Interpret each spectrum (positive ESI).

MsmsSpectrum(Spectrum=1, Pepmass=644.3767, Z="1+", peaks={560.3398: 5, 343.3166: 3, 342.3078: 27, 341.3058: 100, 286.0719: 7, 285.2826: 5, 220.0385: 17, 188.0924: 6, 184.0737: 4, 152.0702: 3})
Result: Likely formula C29H58NO12P ([M+H]+, ion C29H59NO12P+). Retention time: 6.9 min.
Possible structures for C29H58NO12P [M+H]+ (probability): CCCCCCCCCCCCCCCCCC(=O)OCC(O)COP(=O)(O)OCCNCC1(O)OCC(O)C(O)C1O: 0.11 | CCCCCCCCCCCCCCCCCC(=O)OC(CO)COP(=O)(O)OCCNCC1(O)OCC(O)C(O)C1O: 0.04 | other: 0.85
Fragment ions: 286.0719: C15H12NO5+ | 341.3058: C21H41O3+

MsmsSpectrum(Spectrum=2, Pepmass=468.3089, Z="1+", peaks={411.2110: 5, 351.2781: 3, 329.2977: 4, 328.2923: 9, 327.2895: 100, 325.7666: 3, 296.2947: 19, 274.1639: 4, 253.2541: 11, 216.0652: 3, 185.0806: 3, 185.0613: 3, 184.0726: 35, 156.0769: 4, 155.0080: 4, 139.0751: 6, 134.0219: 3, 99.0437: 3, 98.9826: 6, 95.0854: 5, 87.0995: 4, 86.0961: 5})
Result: The ion is C22H47NO7P+. Likely class: Glycerophospholipids. Retention time: 6.9 min.
Fragment ions: 86.0961: C5H12N+ | 95.0854: C7H11+ | 139.0751: C8H11O2+ | 184.0726: C5H15NO4P+ | 296.2947: C19H38NO+ (C3H9O6P lost) | 327.2895: C20H39O3+ (C2H8NO4P lost)

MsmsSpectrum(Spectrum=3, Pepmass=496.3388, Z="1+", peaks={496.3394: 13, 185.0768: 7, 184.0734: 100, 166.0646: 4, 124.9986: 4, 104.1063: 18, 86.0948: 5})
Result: Fragments are those of a lysophosphatidylcholine. Mass fits LPC 16:0, C24H50NO7P, as [M+H]+. The spectrum gives chain length, not branching or attachment site. Retention time: 6.9 min.
Fragment ions: 104.1063: C5H14NO+ | 166.0646: C12H8N+ | 184.0734: C5H15NO4P+ | 496.3394: C24H51NO7P+ (precursor)

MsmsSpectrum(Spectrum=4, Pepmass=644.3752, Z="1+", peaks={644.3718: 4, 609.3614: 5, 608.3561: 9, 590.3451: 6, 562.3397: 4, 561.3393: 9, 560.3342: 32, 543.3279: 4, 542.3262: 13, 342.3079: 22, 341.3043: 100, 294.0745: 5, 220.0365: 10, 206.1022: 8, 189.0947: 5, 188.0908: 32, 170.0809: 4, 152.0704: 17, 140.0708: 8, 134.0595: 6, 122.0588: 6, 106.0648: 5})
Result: Likely formula C29H58NO12P ([M+H]+, ion C29H59NO12P+). Retention time: 7.0 min.
Possible structures for C29H58NO12P [M+H]+ (probability): CCCCCCCCCCCCCCCCCC(=O)OCC(O)COP(=O)(O)OCCNCC1(O)OCC(O)C(O)C1O: 0.32 | CCCCCCCCCCCCCCCCCC(=O)OC(CO)COP(=O)(O)OCCNCC1(O)OCC(O)C(O)C1O: 0.17 | other: 0.51
Fragment ions: 106.0648: C7H8N+ | 122.0588: C7H8NO+ | 134.0595: C8H8NO+ | 140.0708: C7H10NO2+ | 152.0704: C8H10NO2+ | 188.0908: C8H14NO4+ | 206.1022: C8H16NO5+ | 220.0365: C7H11NO5P+ | 341.3043: C21H41O3+ | 560.3342: C28H51NO8P+ (CH8O4 lost) | 590.3451: C29H53NO9P+ (3 H2O lost) | 608.3561: C29H55NO10P+ (2 H2O lost) | 644.3718: C29H59NO12P+ (precursor)

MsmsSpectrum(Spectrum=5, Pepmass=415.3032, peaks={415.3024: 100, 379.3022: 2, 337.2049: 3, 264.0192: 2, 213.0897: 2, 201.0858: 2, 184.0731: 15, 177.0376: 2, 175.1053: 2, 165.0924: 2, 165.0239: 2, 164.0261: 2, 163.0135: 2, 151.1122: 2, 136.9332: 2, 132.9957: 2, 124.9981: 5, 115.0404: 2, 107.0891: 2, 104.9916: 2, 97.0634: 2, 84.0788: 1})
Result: No annotation. Retention time: 7.2 min.

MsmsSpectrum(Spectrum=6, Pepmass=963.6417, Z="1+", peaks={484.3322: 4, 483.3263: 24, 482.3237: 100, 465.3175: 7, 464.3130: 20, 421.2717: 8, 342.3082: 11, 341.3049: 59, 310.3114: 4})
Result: The ion is C46H97N2O14P2+. Retention time: 7.3 min.
Fragment ions: 341.3049: C21H41O3+

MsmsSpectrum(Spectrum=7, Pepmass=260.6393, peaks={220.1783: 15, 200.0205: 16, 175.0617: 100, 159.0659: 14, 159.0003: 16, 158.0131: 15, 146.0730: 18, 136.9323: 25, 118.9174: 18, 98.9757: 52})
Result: Unassigned. Retention time: 7.3 min.

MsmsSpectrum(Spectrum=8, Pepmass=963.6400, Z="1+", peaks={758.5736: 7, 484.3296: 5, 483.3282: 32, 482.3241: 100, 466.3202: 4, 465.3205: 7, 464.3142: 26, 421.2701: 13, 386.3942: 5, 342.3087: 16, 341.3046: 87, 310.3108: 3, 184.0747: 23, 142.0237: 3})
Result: The ion is C46H97N2O14P2+. Likely class: Glycerophospholipids. Retention time: 7.3 min.
Fragment ions: 184.0747: C12H10NO+ | 341.3046: C21H41O3+ | 758.5736: C42H80NO10+

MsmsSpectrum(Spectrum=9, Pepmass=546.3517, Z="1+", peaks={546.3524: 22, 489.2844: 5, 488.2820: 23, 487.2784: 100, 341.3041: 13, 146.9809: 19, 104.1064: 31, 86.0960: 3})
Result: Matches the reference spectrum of LPC 18:0: C26H54NO7P, ion [M+Na]+. Class: lysophosphatidylcholine. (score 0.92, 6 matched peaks). Retention time: 7.4 min.
Fragment ions: 86.0960: C5H12N+ | 104.1064: C5H14NO+ | 146.9809: C2H5NaO4P+ | 341.3041: C21H41O3+ | 487.2784: C23H45NaO7P+ (C3H9N lost) | 546.3524: C26H54NNaO7P+ (precursor)

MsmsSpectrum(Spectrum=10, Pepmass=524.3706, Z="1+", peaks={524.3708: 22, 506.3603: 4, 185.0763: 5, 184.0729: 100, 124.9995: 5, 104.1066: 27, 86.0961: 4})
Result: lysophosphatidylcholine; LPC 18:0; C26H54NO7P; [M+H]+. Retention time: 7.4 min.
Fragment ions: 86.0961: C5H12N+ | 104.1066: C5H14NO+ | 124.9995: C2H6O4P+ | 184.0729: C5H15NO4P+ | 524.3708: C26H55NO7P+ (precursor)

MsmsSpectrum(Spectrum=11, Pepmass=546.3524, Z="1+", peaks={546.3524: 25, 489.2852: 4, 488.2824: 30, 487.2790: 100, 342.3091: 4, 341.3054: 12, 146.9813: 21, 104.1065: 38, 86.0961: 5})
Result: [M+Na]+ of LPC 18:0, C26H54NO7P; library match, given at the level the spectrum supports. (lysophosphatidylcholine). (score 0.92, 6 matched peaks). Retention time: 7.4 min.
Fragment ions: 86.0961: C5H12N+ | 104.1065: C5H14NO+ | 146.9813: C2H5NaO4P+ | 341.3054: C21H41O3+ | 487.2790: C23H45NaO7P+ (C3H9N lost) | 546.3524: C26H54NNaO7P+ (precursor)

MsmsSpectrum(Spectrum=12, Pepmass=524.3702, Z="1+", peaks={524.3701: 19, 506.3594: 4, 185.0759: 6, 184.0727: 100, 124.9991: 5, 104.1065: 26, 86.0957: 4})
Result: Lipid: LPC 18:0 (C26H54NO7P, [M+H]+). Retention time: 7.4 min.
Fragment ions: 86.0957: C5H12N+ | 104.1065: C5H14NO+ | 124.9991: C2H6O4P+ | 184.0727: C5H15NO4P+ | 524.3701: C26H55NO7P+ (precursor)

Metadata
Instrument: impact
Study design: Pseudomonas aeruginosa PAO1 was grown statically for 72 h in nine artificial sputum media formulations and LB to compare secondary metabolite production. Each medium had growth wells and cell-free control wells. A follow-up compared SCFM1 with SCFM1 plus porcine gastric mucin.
Run details: medium: ASMDM artificial sputum medium; setting: static 24-well plate, 37 C; time: 72 h; run type: medium control
Dataset: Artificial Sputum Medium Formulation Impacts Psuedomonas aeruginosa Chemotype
Keywords: artificial sputum medium, ASM, Biofilm
Accession: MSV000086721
